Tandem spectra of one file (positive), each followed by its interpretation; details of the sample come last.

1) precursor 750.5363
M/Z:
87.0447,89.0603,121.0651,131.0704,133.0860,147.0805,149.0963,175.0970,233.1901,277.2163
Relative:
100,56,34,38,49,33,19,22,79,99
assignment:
C4H7O2+,C4H9O2+,C8H9O+,C6H11O3+,C6H13O3+,C10H11O+,C10H13O+,C8H15O4+,C16H25O+,C18H29O2+
Likely formula C39H72O12 ([M+NH4]+, ion C39H76NO12+). Observed at 10.8 min.

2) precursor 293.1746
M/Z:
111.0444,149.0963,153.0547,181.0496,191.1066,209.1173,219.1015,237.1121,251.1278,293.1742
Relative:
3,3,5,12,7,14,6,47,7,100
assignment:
C6H7O2+,C10H13O+,C8H9O3+,C9H9O4+,C12H15O2+,C12H17O3+,C13H15O3+,C13H17O4+,C14H19O4+,C17H25O4+ precursor
The ion is C17H25O4+. Observed at 10.4 min.

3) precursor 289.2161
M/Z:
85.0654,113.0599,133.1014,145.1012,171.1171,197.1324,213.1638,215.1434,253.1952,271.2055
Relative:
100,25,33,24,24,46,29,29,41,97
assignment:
C5H9O+,C6H9O2+,C10H13+,C11H13+,C13H15+,-,C16H21+,C15H19O+,C19H25+,C19H27O+
Level 4: C19H28O2 | [M+H]+. Observed at 10.5 min.

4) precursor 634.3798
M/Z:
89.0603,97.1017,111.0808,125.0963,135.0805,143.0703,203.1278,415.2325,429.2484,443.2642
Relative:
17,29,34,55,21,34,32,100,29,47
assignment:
C4H9O2+,C7H13+,C7H11O+,C8H13O+,C9H11O+,C7H11O3+,C10H19O4+,C21H35O8+,C22H37O8+,C23H39O8+
Likely formula C31H52O12 ([M+NH4]+, ion C31H56NO12+). Observed at 10.7 min.

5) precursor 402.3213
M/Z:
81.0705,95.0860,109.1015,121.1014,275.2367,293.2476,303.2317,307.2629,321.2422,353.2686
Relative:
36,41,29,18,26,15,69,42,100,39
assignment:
C6H9+,C7H11+,C8H13+,C9H13+,C19H31O+,C19H33O2+,C20H31O2+,C20H35O2+,C20H33O3+,C21H37O4+
The ion is C22H44NO5+. Observed at 11.0 min.

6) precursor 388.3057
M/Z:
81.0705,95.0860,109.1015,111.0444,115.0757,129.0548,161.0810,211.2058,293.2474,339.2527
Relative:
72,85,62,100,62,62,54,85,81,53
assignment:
C6H9+,C7H11+,C8H13+,C6H7O2+,C6H11O2+,C6H9O3+,C7H13O4+,C14H27O+,C19H33O2+,C20H35O4+
The ion is C21H42NO5+. Observed at 10.9 min.

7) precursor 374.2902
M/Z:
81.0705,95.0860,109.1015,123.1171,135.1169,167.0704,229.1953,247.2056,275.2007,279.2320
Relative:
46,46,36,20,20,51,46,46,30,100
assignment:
C6H9+,C7H11+,C8H13+,C9H15+,C10H15+,C9H11O3+,C17H25+,C17H27O+,C18H27O2+,C18H31O2+
Likely formula C20H36O5 ([M+NH4]+, ion C20H40NO5+). Observed at 10.7 min.

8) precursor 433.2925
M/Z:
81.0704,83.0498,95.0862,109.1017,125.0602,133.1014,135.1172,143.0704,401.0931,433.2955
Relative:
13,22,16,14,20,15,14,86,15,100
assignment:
C6H9+,C5H7O+,C7H11+,C8H13+,C7H9O2+,C10H13+,C10H15+,C7H11O3+,-,C26H41O5+ precursor
The ion is C26H41O5+. Observed at 10.8 min.

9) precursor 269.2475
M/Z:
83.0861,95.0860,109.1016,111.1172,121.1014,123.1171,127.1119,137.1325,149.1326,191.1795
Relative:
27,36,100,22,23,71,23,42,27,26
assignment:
C6H11+,C7H11+,C8H13+,C8H15+,C9H13+,C9H15+,C8H15O+,C10H17+,-,C14H23+
Likely formula C17H32O2 ([M+H]+, ion C17H33O2+). Observed at 10.5 min.

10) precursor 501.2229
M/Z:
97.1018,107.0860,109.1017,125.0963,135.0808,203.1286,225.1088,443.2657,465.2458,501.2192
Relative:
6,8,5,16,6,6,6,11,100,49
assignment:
C7H13+,C8H11+,C8H13+,C8H13O+,C9H11O+,C10H19O4+,-,C23H39O8+,C23H38NaO8+,C23H39ClNaO8+ precursor
Likely formula C23H39ClO8 ([M+Na]+, ion C23H39ClNaO8+). Observed at 10.7 min.
Chance of each structure for C23H39ClO8 [M+Na]+: 13% COC(=O)CCCCCCCC(=O)OCC(CCl)OC(=O)CCCCCCCC(=O)OC (in silico); 4% COC(=O)CCCCCCCC(=O)OCC(Cl)COC(=O)CCCCCCCC(=O)OC (in silico); 83% not listed

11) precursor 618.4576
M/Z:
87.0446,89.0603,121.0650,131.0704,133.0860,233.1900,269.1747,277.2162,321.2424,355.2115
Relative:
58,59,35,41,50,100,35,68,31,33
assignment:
C4H7O2+,-,C8H9O+,C6H11O3+,-,C16H25O+,C15H25O4+,C18H29O2+,C20H33O3+,-
Likely formula C33H60O9 ([M+NH4]+, ion C33H64NO9+). Observed at 10.8 min.

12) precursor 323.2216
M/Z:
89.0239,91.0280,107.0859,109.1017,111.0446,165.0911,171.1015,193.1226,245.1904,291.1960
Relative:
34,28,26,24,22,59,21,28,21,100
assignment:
C3H5O3+,-,C8H11+,C8H13+,C6H7O2+,C10H13O2+,C9H15O3+,C12H17O2+,C17H25O+,C18H27O3+
Likely formula C19H30O4 ([M+H]+, ion C19H31O4+). Observed at 10.8 min.

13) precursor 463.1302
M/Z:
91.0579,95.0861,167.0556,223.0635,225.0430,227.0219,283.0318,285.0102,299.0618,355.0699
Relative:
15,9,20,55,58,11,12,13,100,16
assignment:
C4H11S+,C7H11+,-,-,-,-,-,-,C16H13NO3S+•,C19H10F3N2O2+
The ion is C23H22F3N2O3S+. Observed at 10.9 min.

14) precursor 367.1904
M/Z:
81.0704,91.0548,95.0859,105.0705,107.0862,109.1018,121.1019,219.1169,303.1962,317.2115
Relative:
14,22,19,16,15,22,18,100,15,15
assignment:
C6H9+,C7H7+,C7H11+,C8H9+,C8H11+,C8H13+,C9H13+,C17H15+,-,-
Best ion formula, uncertain: C23H27O4+. Observed at 10.8 min.

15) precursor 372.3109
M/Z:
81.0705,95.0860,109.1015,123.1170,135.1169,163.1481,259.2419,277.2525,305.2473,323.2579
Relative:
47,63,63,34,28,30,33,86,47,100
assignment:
C6H9+,C7H11+,C8H13+,C9H15+,C10H15+,C12H19+,C19H31+,C19H33O+,C20H33O2+,C20H35O3+
Likely formula C21H38O4 ([M+NH4]+, ion C21H42NO4+). Observed at 10.7 min.

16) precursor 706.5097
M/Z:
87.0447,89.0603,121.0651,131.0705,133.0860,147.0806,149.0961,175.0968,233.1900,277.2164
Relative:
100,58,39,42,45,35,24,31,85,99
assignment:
C4H7O2+,-,C8H9O+,C6H11O3+,-,C10H11O+,C10H13O+,C8H15O4+,C16H25O+,C18H29O2+
Likely formula C37H68O11 ([M+NH4]+, ion C37H72NO11+). Observed at 10.8 min.

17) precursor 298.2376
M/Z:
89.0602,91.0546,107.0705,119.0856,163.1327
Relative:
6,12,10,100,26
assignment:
-,C7H7+,C4H11O3+,C9H11+,C8H19O3+
Likely formula C17H28O3 ([M+NH4]+, ion C17H32NO3+). Observed at 10.4 min.
Chance of each structure for C17H28O3 [M+NH4]+: 14% CCCCOCCOCCOC(C)(C)c1ccccc1 (in silico); 86% not listed

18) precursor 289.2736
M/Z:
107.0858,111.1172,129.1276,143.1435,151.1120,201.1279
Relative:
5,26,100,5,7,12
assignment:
C8H11+,C8H15+,C8H17O+,C9H19O+,-,-
Best ion formula, uncertain: C17H37O3+. Observed at 10.6 min.

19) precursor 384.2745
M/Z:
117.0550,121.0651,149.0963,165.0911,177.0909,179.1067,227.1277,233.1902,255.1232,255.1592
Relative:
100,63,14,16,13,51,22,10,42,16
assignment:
C5H9O3+,C8H9O+,C10H13O+,C10H13O2+,C11H13O2+,C11H15O2+,C12H19O4+,C16H25O+,C13H19O5+,C14H23O4+
The ion is C21H38NO5+. Observed at 10.8 min.

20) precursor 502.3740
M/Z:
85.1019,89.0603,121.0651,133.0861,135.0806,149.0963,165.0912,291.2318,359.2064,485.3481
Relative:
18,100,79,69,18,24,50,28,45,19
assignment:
C6H13+,-,C8H9O+,-,C9H11O+,C10H13O+,C10H13O2+,-,C18H31O7+,C27H49O7+
The ion is C27H52NO7+. Likely class: Benzene and substituted derivatives. Observed at 10.7 min.

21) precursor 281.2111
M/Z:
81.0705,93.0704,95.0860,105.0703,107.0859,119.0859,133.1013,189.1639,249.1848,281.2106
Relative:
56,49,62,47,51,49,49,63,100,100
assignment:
C6H9+,C7H9+,C7H11+,C8H9+,C8H11+,C9H11+,C10H13+,C14H21+,C16H25O2+,C17H29O3+ precursor
The ion is C17H29O3+. Observed at 10.7 min.

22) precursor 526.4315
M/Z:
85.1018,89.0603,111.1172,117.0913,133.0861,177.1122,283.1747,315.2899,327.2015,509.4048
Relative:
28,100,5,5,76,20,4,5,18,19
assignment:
C6H13+,-,C8H15+,C6H13O2+,-,-,C12H27O7+,-,C14H31O8+,C27H57O8+
Likely formula C27H56O8 ([M+NH4]+, ion C27H60NO8+). Observed at 10.9 min.
Chance of each structure for C27H56O8 [M+NH4]+: 19% CCCCCCCCCCCCCOCCOCCOCCOCCOCCOCCOCCO; 10% CCCCCCCCCCCC(C)OCCOCCOCCOCCOCCOCCOCCO (in silico); 71% not listed

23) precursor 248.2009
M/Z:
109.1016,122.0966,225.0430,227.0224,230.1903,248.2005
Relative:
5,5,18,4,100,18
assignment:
C8H13+,C8H12N+,-,-,C16H24N+,C16H26NO+ precursor
Likely formula C16H25NO ([M+H]+, ion C16H26NO+). Observed at 10.5 min.

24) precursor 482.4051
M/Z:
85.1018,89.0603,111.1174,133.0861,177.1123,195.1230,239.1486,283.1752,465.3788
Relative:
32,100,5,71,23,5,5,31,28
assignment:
C6H13+,-,C8H15+,-,-,C8H19O5+,C10H23O6+,C12H27O7+,C25H53O7+
Likely formula C25H52O7 ([M+NH4]+, ion C25H56NO7+). Observed at 10.8 min.
Chance of each structure for C25H52O7 [M+NH4]+: 30% CCCCCCCCCCCCCOCCOCCOCCOCCOCCOCCO; 9% CC(C)CCCCCCCCCCOCCOCCOCCOCCOCCOCCO; 61% not listed

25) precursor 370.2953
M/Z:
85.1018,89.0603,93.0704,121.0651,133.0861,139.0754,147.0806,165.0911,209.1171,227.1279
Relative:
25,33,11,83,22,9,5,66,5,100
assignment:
C6H13+,-,C7H9+,C8H9O+,-,C8H11O2+,C10H11O+,C10H13O2+,-,C12H19O4+
Likely formula C21H36O4 ([M+NH4]+, ion C21H40NO4+). Observed at 10.7 min.
Chance of each structure for C21H36O4 [M+NH4]+: 29% CCCCCCC(C)(C)c1ccc(OCCOCCOCCO)cc1; 71% not listed

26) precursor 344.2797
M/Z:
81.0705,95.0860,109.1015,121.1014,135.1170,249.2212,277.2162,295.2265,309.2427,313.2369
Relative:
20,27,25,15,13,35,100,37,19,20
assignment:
C6H9+,C7H11+,C8H13+,C9H13+,C10H15+,C17H29O+,C18H29O2+,C18H31O3+,C19H33O3+,C18H33O4+
The ion is C19H38NO4+. Observed at 10.7 min.

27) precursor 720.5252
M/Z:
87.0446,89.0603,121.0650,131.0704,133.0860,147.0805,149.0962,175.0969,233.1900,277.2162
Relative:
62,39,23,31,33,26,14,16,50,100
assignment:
C4H7O2+,-,C8H9O+,C6H11O3+,-,C10H11O+,C10H13O+,C8H15O4+,C16H25O+,C18H29O2+
Likely formula C38H70O11 ([M+NH4]+, ion C38H74NO11+). Observed at 10.9 min.

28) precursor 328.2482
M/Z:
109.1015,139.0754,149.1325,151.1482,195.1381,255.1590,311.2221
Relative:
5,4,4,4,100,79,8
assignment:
C8H13+,C8H11O2+,C11H17+,C11H19+,C12H19O2+,C14H23O4+,C18H31O4+
The ion is C18H34NO4+. Observed at 10.5 min.

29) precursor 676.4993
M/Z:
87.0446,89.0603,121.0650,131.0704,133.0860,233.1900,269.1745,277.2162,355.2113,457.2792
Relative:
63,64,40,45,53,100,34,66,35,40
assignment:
C4H7O2+,-,C8H9O+,C6H11O3+,-,C16H25O+,C15H25O4+,C18H29O2+,C19H31O6+,-
Likely formula C36H66O10 ([M+NH4]+, ion C36H70NO10+). Observed at 11.0 min.
Chance of each structure for C36H66O10 [M+NH4]+: 6% CCCCCCCCc1ccc(OCCOCCOCCOCCOCCOCCOCCOCCOCCOCCCC)cc1; 6% CCCCOCCOCCOCCOCCOCCOCCOCCOCCOCCOc1ccc(C(C)(C)CC(C)(C)C)cc1 (in silico); 4% CCCCCCCCCCCCc1ccc(OCCOCCOCCOCCOCCOCCOCCOCCOCCO)cc1; 84% not listed

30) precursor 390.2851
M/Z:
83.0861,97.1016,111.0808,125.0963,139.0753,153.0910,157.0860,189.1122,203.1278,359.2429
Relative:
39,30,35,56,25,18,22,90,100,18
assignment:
C6H11+,C7H13+,C7H11O+,C8H13O+,C8H11O2+,C9H13O2+,C8H13O3+,C9H17O4+,C10H19O4+,C19H35O6+
The ion is C20H40NO6+. Observed at 10.7 min.

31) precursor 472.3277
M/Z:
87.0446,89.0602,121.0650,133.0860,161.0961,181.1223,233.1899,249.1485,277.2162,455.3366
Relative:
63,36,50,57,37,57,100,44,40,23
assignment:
C4H7O2+,-,C8H9O+,-,C11H13O+,C11H17O2+,C16H25O+,C15H21O3+,C18H29O2+,-
Likely formula C25H42O7 ([M+NH4]+, ion C25H46NO7+). Observed at 10.8 min.

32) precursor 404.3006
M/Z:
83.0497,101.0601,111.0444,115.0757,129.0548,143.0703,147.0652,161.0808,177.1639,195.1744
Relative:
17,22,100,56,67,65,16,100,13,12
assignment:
C5H7O+,C5H9O2+,C6H7O2+,C6H11O2+,C6H9O3+,C7H11O3+,C6H11O4+,C7H13O4+,C13H21+,C13H23O+
Likely formula C21H38O6 ([M+NH4]+, ion C21H42NO6+). Observed at 11.0 min.

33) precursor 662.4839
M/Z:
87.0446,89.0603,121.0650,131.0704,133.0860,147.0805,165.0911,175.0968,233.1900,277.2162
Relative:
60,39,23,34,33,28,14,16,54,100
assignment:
C4H7O2+,-,C8H9O+,C6H11O3+,-,C10H11O+,C10H13O2+,C8H15O4+,C16H25O+,C18H29O2+
Likely formula C35H64O10 ([M+NH4]+, ion C35H68NO10+). Observed at 10.8 min.

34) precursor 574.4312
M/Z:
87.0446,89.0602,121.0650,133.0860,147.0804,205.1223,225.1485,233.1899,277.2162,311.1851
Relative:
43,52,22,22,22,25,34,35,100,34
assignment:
C4H7O2+,-,C8H9O+,-,C10H11O+,C13H17O2+,C13H21O3+,C16H25O+,C18H29O2+,C17H27O5+
Likely formula C31H56O8 ([M+NH4]+, ion C31H60NO8+). Observed at 10.9 min.

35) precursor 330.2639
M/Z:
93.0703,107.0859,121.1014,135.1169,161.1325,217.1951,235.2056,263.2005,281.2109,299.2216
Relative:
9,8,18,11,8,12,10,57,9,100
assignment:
C7H9+,C8H11+,C9H13+,C10H15+,C12H17+,C16H25+,C16H27O+,C17H27O2+,C17H29O3+,C17H31O4+
The ion is C18H36NO4+. Observed at 10.7 min.

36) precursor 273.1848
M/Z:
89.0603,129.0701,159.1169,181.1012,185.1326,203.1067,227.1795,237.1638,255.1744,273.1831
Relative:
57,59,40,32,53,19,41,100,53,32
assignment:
-,C10H9+,C12H15+,-,C14H17+,C13H15O2+,C17H23+,C18H21+,C18H23O+,C18H25O2+ precursor
The ion is C18H25O2+. Observed at 10.5 min.

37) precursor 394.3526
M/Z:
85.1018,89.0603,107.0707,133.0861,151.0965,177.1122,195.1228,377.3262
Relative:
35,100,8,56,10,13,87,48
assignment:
C6H13+,-,C4H11O3+,-,C6H15O4+,-,C8H19O5+,C21H45O5+
Likely formula C21H44O5 ([M+NH4]+, ion C21H48NO5+). Observed at 10.9 min.
Chance of each structure for C21H44O5 [M+NH4]+: 13% 2-[2-[2-(2-tridecoxyethoxy)ethoxy]ethoxy]ethanol, CCCCCCCCCCCCCOCCOCCOCCOCCO; 6% 2-[2-[2-(2-tridecan-7-yloxyethoxy)ethoxy]ethoxy]ethanol, CCCCCCC(CCCCCC)OCCOCCOCCOCCO; 4% CCCCCCCCCCCC(C)OCCOCCOCCOCCO (in silico); 77% not listed

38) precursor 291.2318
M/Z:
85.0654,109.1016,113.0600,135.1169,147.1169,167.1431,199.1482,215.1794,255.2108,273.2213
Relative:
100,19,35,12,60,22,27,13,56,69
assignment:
C5H9O+,C8H13+,C6H9O2+,C10H15+,C11H15+,C11H19O+,-,C16H23+,C19H27+,C19H29O+
The ion is C19H31O2+. Observed at 10.8 min.

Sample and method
Source given for the study: environmental samples
Mass spectrometer: Q Exactive
Method: acidic mobile phase
Material: seawater dissolved organic matter
Setting: surface seawater, pier
Title: 2D-DOM I
Repository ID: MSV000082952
